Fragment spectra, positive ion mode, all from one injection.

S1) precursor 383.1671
55.055   4
67.055   2
71.049   1
79.054   46 C6H7+
80.058   1
81.070   3
83.011   7 C2H4NaO2+
83.049   1
85.065   2
87.044   1
91.054   2
93.070   59 C7H9+
94.073   2
95.049   2
95.086   2
97.065   1
105.070   2
107.085   1
119.085   2
121.101   100 C9H13+
122.105   4
123.080   1
139.112   4
145.102   2
159.117   1
181.122   2
203.104   3
203.143   1
241.144   1
263.126   13 C13H20NaO4+
263.160   1
322.169   3
323.147   72 C15H24NaO6+
323.180   4
324.150   5
383.167   87 precursor
What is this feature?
Ion C17H28NaO8+, likely [M+Na]+ of C17H28O8; structure open. Likely class: Carboxylic acids and derivatives. Retention 4.9 min.
Possible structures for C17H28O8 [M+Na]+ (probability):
- 4,6,8-triacetyloxynonan-2-yl acetate, CC(=O)OC(C)CC(CC(CC(C)OC(C)=O)OC(C)=O)OC(C)=O: 6%
- [(2R,3R,4R,5S)-3,4,5-triacetyloxynonan-2-yl] acetate, CCCCC(OC(C)=O)C(OC(C)=O)C(OC(C)=O)C(C)OC(C)=O: 4%
- something else: 90%

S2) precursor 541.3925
55.055   2
57.034   9 C3H5O+
59.050   100 C3H7O+
60.053   2
67.055   2
71.050   2
73.029   2
79.054   3
81.034   4
81.070   5
83.049   3
87.044   3
89.060   11
91.054   2
93.070   3
95.049   2
95.086   3
97.065   2
99.081   3 C6H11O+
105.070   3
107.086   1
115.075   4 C6H11O2+
117.091   27 C6H13O2+
119.086   2
121.101   2
131.086   2
133.086   5
159.117   2
169.123   2
170.126   1
171.138   2
175.133   8 C9H19O3+
225.185   17
243.196   2
447.348   4
481.205   2
What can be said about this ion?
Level 3: C27H56O10 | [M+H]+ | PPG (9) or isomer | CC(O)COC(C)COC(C)COC(C)COC(C)COC(C)COC(C)COC(C)COC(C)CO. Retention 4.9 min.

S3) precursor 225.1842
55.055   22 C4H7+
57.034   2 C3H5O+
57.070   3 C4H9+
67.055   13 C5H7+
69.070   21 C5H9+
71.049   1 C4H7O+
73.029   8 C3H5O2+
79.054   6 C6H7+
81.070   21 C6H9+
83.049   2 C5H7O+
83.086   14 C6H11+
91.054   2 C7H7+
93.070   9 C7H9+
95.086   22 C7H11+
97.065   4 C6H9O+
97.101   8 C7H13+
99.044   12 C5H7O2+
105.070   2 C8H9+
107.086   9 C8H11+
109.101   6 C8H13+
111.081   2 C7H11O+
119.085   2 C9H11+
121.101   11 C9H13+
123.080   2 C8H11O+
123.117   1 C9H15+
125.096   1 C8H13O+
135.117   2 C10H15+
143.034   2
143.107   1 C8H15O2+
147.116   1 C11H15+
163.148   5 C12H19+
165.127   2 C11H17O+
166.123   1
197.133   2
198.185   2
225.185   100 precursor
What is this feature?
Ion formula C14H25O2+; adduct and structure open. Retention 4.9 min.

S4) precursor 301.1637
55.055   8 C4H7+
67.055   2
71.049   2
79.054   68 C6H7+
80.058   2
81.070   3
85.065   1
91.054   3
93.070   88 C7H9+
94.073   2
95.049   2
95.085   2
97.065   1
105.070   2
119.086   1
121.101   100 C9H13+
122.105   4
123.080   1
135.117   1
139.112   5 C9H15O+
Best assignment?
Ion C15H25O6+, likely [M+H]+ of C15H24O6; structure open. Retention 4.9 min.

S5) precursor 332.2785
56.050   2
57.070   9 C4H9+
71.086   6 C5H11+
74.060   6 C3H8NO+
85.101   2
88.076   3
89.060   1
100.076   4 C5H10NO+
102.055   1
118.086   82 C5H12NO2+
119.091   1
146.081   12 C6H12NO3+
164.092   31 C6H14NO4+
242.248   2
288.252   5 C16H34NO3+
332.280   100 precursor
What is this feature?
Ion formula C18H38NO4+; adduct and structure open. Likely class: Carboxylic acids and derivatives. Retention 4.9 min.

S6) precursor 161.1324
55.055   3 C4H7+
67.055   4 C5H7+
69.070   4 C5H9+
79.054   2
81.070   11 C6H9+
91.054   12 C7H7+
93.070   6 C7H9+
95.086   3 C7H11+
105.070   58 C8H9+
106.073   3
107.086   3
117.070   2
119.086   44 C9H11+
120.089   2
131.086   2
132.094   2
133.101   65
134.105   4
143.085   1
159.117   2
161.133   100 precursor
What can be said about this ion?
Ion formula C12H17+; adduct and structure open. Possibly formed in the source. Retention 4.9 min.

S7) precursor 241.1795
55.055   6 C4H7+
57.034   8 C3H5O+
57.070   7 C4H9+
67.055   5 C5H7+
69.070   7 C5H9+
71.049   17 C4H7O+
79.054   19 C6H7+
80.058   1
81.070   12 C6H9+
83.086   5 C6H11+
85.065   9 C5H9O+
91.054   3 C7H7+
93.070   33 C7H9+
94.073   4
95.086   20 C7H11+
97.065   3 C6H9O+
97.101   3 C7H13+
99.044   1
99.080   2 C6H11O+
105.070   4 C8H9+
107.086   5 C8H11+
109.101   10 C8H13+
111.117   1
119.086   4 C9H11+
121.101   21 C9H13+
122.105   7
123.080   1 C8H11O+
129.091   10 C7H13O2+
133.101   4
135.117   2 C10H15+
151.148   4 C11H19+
161.133   5 C12H17+
162.136   4
179.143   2 C12H19O+
180.146   4
241.180   100 precursor
Annotation?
Ion formula C14H25O3+; adduct and structure open. Retention 4.9 min.

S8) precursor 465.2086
59.050   6 C3H7O+
67.055   12 C5H7+
69.070   4 C5H9+
79.054   16 C6H7+
81.033   5 C5H5O+
81.070   16 C6H9+
87.044   6 C4H7O2+
89.060   25 C4H9O2+
91.054   14 C7H7+
93.070   6 C7H9+
95.049   5 C6H7O+
95.086   12 C7H11+
105.070   5 C8H9+
107.086   12 C8H11+
109.065   5 C7H9O+
117.070   6 C9H9+
119.086   16 C9H11+
121.101   5 C9H13+
123.081   4 C8H11O+
131.085   5 C10H11+
133.086   12
133.101   6
143.086   5 C11H11+
145.101   18 C11H13+
147.117   17 C11H15+
159.117   6 C12H15+
161.096   4 C11H13O+
161.133   6 C12H17+
185.132   6 C14H17+
203.143   5 C14H19O+
226.188   12
285.146   12 C16H22NaO3+
345.168   42 C18H26NaO5+
405.188   70 C20H30NaO7+
406.192   6
465.210   100 precursor
Identity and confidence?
Ion C22H34NaO9+, likely [M+Na]+ of C22H34O9; structure open. Retention 5.0 min.

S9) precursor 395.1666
67.055   2 C5H7+
73.088   2
81.070   3 C6H9+
87.044   3 C4H7O2+
89.060   3 C4H9O2+
91.054   7 C7H7+
93.070   3 C7H9+
95.085   4 C7H11+
105.070   16 C8H9+
119.086   2 C9H11+
124.112   2
131.086   4 C10H11+
133.101   22
147.117   4 C11H15+
157.100   2
175.111   3 C12H15O+
211.132   2
215.104   5 C12H16NaO2+
275.125   19 C14H20NaO4+
335.147   43 C16H24NaO6+
336.148   2
395.168   100 precursor
What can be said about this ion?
Ion C18H28NaO8+, likely [M+Na]+ of C18H28O8; structure open. Likely class: Carboxylic acids and derivatives. Retention 5.0 min.
Possible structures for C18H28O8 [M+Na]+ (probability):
- [2,4,5-tris(acetyloxymethyl)cyclohexyl]methyl acetate, CC(=O)OCC1CC(COC(C)=O)C(COC(C)=O)CC1COC(C)=O: 19%
- CC(=O)OC(C)CC(CC(CC1CCCC(=O)O1)OC(C)=O)OC(C)=O (in silico): 3%
- something else: 78%

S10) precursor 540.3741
55.055   3
59.050   7 C3H7O+
67.055   6 C5H7+
69.070   5 C5H9+
71.049   4
73.029   7 C3H5O2+
79.054   7 C6H7+
81.034   6 C5H5O+
81.070   10 C6H9+
83.049   6 C5H7O+
83.086   2
85.065   3
87.044   5 C4H7O2+
89.060   25 C4H9O2+
91.054   4
93.070   6 C7H9+
95.049   5 C6H7O+
95.085   9 C7H11+
97.065   3
105.070   5 C8H9+
109.102   4
117.070   3
117.091   3
119.086   3
121.101   3
131.086   5 C10H11+
133.086   10
133.102   3
145.102   2
151.148   3
157.102   2
159.117   2
177.112   3
215.165   3
241.180   100 C14H25O3+
242.183   6
Best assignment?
Ion C26H54NO10+, likely [M+NH4]+ of C26H50O10; structure open. Retention 5.0 min.

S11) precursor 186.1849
57.070   5 C4H9+
60.081   2
67.055   1
74.060   3
81.070   1
88.076   12 C4H10NO+
91.054   1
102.091   4 C5H12NO+
105.070   1
117.070   2
126.128   2
129.070   1
130.122   1
131.085   3
143.086   2
144.138   84 C8H18NO+
145.102   3
145.142   3
159.117   2
186.185   100 precursor
Which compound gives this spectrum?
Ion C11H24NO+, likely [M+H]+ of C11H23NO; structure open. Likely class: Fatty Acyls. Retention 5.1 min.
Possible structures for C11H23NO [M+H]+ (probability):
- N-propyloctanamide, CCCCCCCC(=O)NCCC: 23%
- N-propan-2-yloctanamide, CCCCCCCC(=O)NC(C)C: 10%
- something else: 67%

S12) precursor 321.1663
57.071   3 C4H9+
67.055   2
69.070   1
71.049   2
79.054   4 C6H7+
81.070   6 C6H9+
83.049   1
85.065   1
89.060   1
91.054   1
93.070   7 C7H9+
95.049   2
95.086   11 C7H11+
99.080   1
105.070   5 C8H9+
107.086   2
109.065   1
109.101   2
119.085   4 C9H11+
121.101   8 C9H13+
125.096   1
131.085   2
133.101   4
135.117   6 C10H15+
147.117   1
155.085   1
161.133   8 C12H17+
179.143   8 C12H19O+
201.126   10 C12H18NaO+
239.163   2
261.146   66 C14H22NaO3+
262.151   4
321.167   100 precursor
What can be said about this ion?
Ion C16H26NaO5+, likely [M+Na]+ of C16H26O5; structure open. Retention 5.1 min.

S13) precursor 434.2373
55.055   5 C4H7+
57.070   13 C4H9+
67.055   5 C5H7+
71.049   5 C4H7O+
81.070   22 C6H9+
83.049   5 C5H7O+
89.060   22 C4H9O2+
91.054   7 C7H7+
93.070   21 C7H9+
95.049   6 C6H7O+
95.086   14 C7H11+
105.070   11 C8H9+
107.086   15 C8H11+
113.964   14
116.963   6
117.070   13 C9H9+
119.086   17 C9H11+
121.102   6 C9H13+
131.086   17 C10H11+
133.086   7
133.101   20
135.117   20 C10H15+
144.958   13
149.132   6 C11H17+
159.117   100 C12H15+
162.969   12
177.127   55 C12H17O+
195.139   13 C12H19O2+
237.149   17 C14H21O3+
241.180   42 C14H25O3+
247.121   5
267.104   6
283.100   5
285.113   25
297.169   8 C16H25O5+
301.110   7
Which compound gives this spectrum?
Ion C20H36NO9+, likely [M+NH4]+ of C20H32O9; structure open. Retention 5.1 min.

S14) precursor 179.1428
55.055   8 C4H7+
57.034   8 C3H5O+
57.070   6 C4H9+
67.055   26 C5H7+
69.070   9 C5H9+
71.049   20 C4H7O+
79.054   33 C6H7+
81.070   35 C6H9+
83.086   5 C6H11+
85.065   10 C5H9O+
91.054   10 C7H7+
93.070   47 C7H9+
95.049   28 C6H7O+
95.086   84 C7H11+
96.089   4
97.065   9 C6H9O+
97.101   3
99.080   3
105.070   24 C8H9+
107.085   15 C8H11+
109.065   7 C7H9O+
109.101   13 C8H13+
111.080   4 C7H11O+
119.086   28 C9H11+
120.081   6
121.101   52 C9H13+
123.080   12 C8H11O+
133.101   19
135.117   21 C10H15+
137.096   8 C9H13O+
137.133   7 C10H17+
138.091   7
152.985   3
155.975   3
161.133   45 C12H17+
179.143   100 precursor
Identity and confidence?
Ion formula C12H19O+; adduct and structure open. Retention 5.1 min.

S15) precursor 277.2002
57.070   17 C4H9+
67.055   16 C5H7+
71.086   4 C5H11+
76.922   5
79.055   19 C6H7+
80.037   4
81.070   20 C6H9+
83.086   6 C6H11+
87.044   4 C4H7O2+
89.060   4 C4H9O2+
91.054   8 C7H7+
93.070   23 C7H9+
95.050   6 C6H7O+
95.085   10 C7H11+
105.070   7 C8H9+
107.086   17 C8H11+
109.101   8 C8H13+
119.086   7 C9H11+
121.101   21 C9H13+
124.098   4
126.056   12
129.069   4 C10H9+
131.086   9 C10H11+
133.101   10
135.117   8 C10H15+
138.889   4
157.100   7
171.138   100 C10H19O2+
235.170   36
243.275   4
259.206   5
Which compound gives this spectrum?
Ion C14H29O5+, likely [M+H]+ of C14H28O5; structure open. Retention 5.1 min.
Possible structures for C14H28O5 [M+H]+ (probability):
- 2-[2-(2-hydroxyethoxy)ethoxy]ethyl octanoate, CCCCCCCC(=O)OCCOCCOCCO: 34%
- 2-[2-(2-hydroxyethoxy)ethoxy]ethyl 2-ethylhexanoate, CCCCC(CC)C(=O)OCCOCCOCCO: 4%
- something else: 62%

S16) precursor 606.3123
55.055   24 C4H7+
67.054   38 C5H7+
73.029   33 C3H5O2+
79.054   84 C6H7+
81.034   96 C5H5O+
81.070   59 C6H9+
83.049   70 C5H7O+
87.044   38 C4H7O2+
89.060   96 C4H9O2+
91.054   70 C7H7+
93.070   61 C7H9+
95.049   45 C6H7O+
95.086   49 C7H11+
97.065   29 C6H9O+
105.070   52 C8H9+
107.049   24 C7H7O+
107.086   27 C8H11+
117.070   42 C9H9+
119.085   46 C9H11+
121.101   22 C9H13+
123.080   32 C8H11O+
129.070   45 C10H9+
131.086   74 C10H11+
133.086   57
133.101   24
143.085   57 C11H11+
145.101   31 C11H13+
149.096   30 C10H13O+
155.086   41 C12H11+
157.102   26 C12H13+
159.117   33 C12H15+
169.101   39 C13H13+
171.117   99 C13H15+
211.148   55 C16H19+
229.159   100 C16H21O+
289.180   25 C18H25O3+
What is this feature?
Ion C28H48NO13+, likely [M+NH4]+ of C28H44O13; structure open. Retention 5.1 min.

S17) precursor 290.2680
56.050   7 C3H6N+
57.070   5 C4H9+
58.066   6 C3H8N+
60.045   1
68.050   1
71.086   3 C5H11+
74.060   10 C3H8NO+
85.101   1
86.060   2 C4H8NO+
88.076   11 C4H10NO+
104.071   1
118.086   5 C5H12NO2+
122.081   10 C4H12NO3+
228.232   1
242.248   45 C15H32NO+
243.251   3
272.258   2 C16H34NO2+
290.269   100 precursor
Annotation?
Ion formula C16H36NO3+; adduct and structure open. Retention 5.1 min.

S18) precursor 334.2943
56.050   2 C3H6N+
57.070   2 C4H9+
58.066   5 C3H8N+
60.045   1
71.086   2 C5H11+
74.060   3 C3H8NO+
85.101   1
86.060   6 C4H8NO+
88.076   10 C4H10NO+
89.060   1
100.076   1
104.071   3 C4H10NO2+
118.086   1
132.102   3 C6H14NO2+
162.112   2 C7H16NO3+
166.108   5 C6H16NO4+
228.232   1
242.248   34 C15H32NO+
243.251   2
254.248   1
286.274   10 C17H36NO2+
287.277   1
316.285   2 C18H38NO3+
334.295   100 precursor
Annotation?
Ion formula C18H40NO4+; adduct and structure open. Likely class: Organonitrogen compounds. Retention 5.1 min.

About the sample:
Organism or sample type: Homo sapiens
MS platform: Q Exactive
Swab type: S1
Extract: 90% ethanol
Material: feces
Method: C18 RP-UHPLC Q Exactive positive
Project: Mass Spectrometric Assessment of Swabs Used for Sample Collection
Tags: Swab, metabolomics, GNPS, feces
